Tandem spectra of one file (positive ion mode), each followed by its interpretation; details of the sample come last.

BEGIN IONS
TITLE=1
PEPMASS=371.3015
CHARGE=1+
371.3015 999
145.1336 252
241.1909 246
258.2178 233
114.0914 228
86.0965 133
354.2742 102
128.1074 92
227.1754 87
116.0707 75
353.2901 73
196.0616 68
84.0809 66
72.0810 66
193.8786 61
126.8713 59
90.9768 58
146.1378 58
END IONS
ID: Composition C19H39N4O3+; not identified further. Observed at 2.0 min.
Fragment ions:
  72.0810 C4H10N+
  84.0809 C5H10N+
  86.0965 C5H12N+
  114.0914 C6H12NO+
  116.0707 C5H10NO2+
  128.1074 C7H14NO+
  145.1336 C7H17N2O+
  227.1754 C12H23N2O2+
  241.1909 C13H25N2O2+
  258.2178 C13H28N3O2+
  353.2901 C19H37N4O2+ loss of H2O
  354.2742 C19H36N3O3+ loss of NH3
  371.3015 C19H39N4O3+ (precursor)

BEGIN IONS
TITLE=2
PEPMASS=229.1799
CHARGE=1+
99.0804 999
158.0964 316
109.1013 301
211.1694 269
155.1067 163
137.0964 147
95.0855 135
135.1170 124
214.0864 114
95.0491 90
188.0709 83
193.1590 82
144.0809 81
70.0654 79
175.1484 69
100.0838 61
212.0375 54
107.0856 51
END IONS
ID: Likely formula C13H24O3 ([M+H]+, ion C13H25O3+). Observed at 2.1 min.
Fragment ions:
  95.0491 C6H7O+
  95.0855 C7H11+
  99.0804 C6H11O+
  107.0856 C8H11+
  109.1013 C8H13+
  135.1170 C10H15+ loss of C3H10O3
  155.1067 C9H15O2+ loss of C4H10O
  175.1484 C13H19+ loss of 3 H2O
  193.1590 C13H21O+ loss of 2 H2O
  211.1694 C13H23O2+ loss of H2O

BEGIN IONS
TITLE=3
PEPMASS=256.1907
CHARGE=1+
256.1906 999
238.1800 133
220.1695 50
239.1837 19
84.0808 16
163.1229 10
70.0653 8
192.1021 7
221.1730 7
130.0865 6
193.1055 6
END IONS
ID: Likely formula C14H25NO3 ([M+H]+, ion C14H26NO3+). Observed at 2.1 min.
Fragment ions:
  70.0653 C4H8N+
  84.0808 C5H10N+
  130.0865 C6H12NO2+
  220.1695 C14H22NO+ loss of 2 H2O
  238.1800 C14H24NO2+ loss of H2O
  256.1906 C14H26NO3+ (precursor)

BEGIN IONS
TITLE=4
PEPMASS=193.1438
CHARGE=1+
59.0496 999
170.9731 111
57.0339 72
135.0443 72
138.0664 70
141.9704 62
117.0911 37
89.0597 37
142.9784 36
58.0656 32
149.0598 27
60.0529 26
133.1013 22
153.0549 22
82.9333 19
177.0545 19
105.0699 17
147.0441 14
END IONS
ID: Likely formula C9H20O4 ([M+H]+, ion C9H21O4+). Likely class: Organooxygen compounds. Observed at 2.2 min.
Fragment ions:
  57.0339 C3H5O+
  59.0496 C3H7O+
Candidates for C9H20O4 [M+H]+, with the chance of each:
  0.34 2-[2-(2-hydroxypropoxy)propoxy]propan-1-ol, CC(O)COC(C)COC(C)CO
  0.28 3-[3-(3-hydroxypropoxy)propoxy]propan-1-ol, OCCCOCCCOCCCO
  0.05 1-[2-(2-hydroxypropoxy)propoxy]propan-2-ol, CC(O)COCC(C)OCC(C)O
  0.33 something else

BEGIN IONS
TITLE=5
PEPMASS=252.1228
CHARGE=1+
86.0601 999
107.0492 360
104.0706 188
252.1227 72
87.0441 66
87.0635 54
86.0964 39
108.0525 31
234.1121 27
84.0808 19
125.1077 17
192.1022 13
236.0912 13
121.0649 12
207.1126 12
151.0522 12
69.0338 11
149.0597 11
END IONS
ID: Likely formula C13H17NO4 ([M+H]+, ion C13H18NO4+). Likely class: Carboxylic acids and derivatives. Observed at 2.2 min.
Fragment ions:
  86.0601 C4H8NO+
  87.0441 C4H7O2+
  104.0706 C4H10NO2+
  107.0492 C7H7O+
  252.1227 C13H18NO4+ (precursor)
Candidates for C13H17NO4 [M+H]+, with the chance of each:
  0.21 O=C(O)CCCNC(=O)CCc1ccc(O)cc1 (in silico)
  0.79 something else

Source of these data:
Species: Homo sapiens
Mass spectrometer: Q Exactive
Study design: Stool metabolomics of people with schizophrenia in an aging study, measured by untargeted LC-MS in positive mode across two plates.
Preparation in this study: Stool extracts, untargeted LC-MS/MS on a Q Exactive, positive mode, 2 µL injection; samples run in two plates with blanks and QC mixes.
Method: positive mode, Q Exactive
Material: stool
Clinical group: schizophrenia
Dataset: Schizophrenia and aging study
Accession: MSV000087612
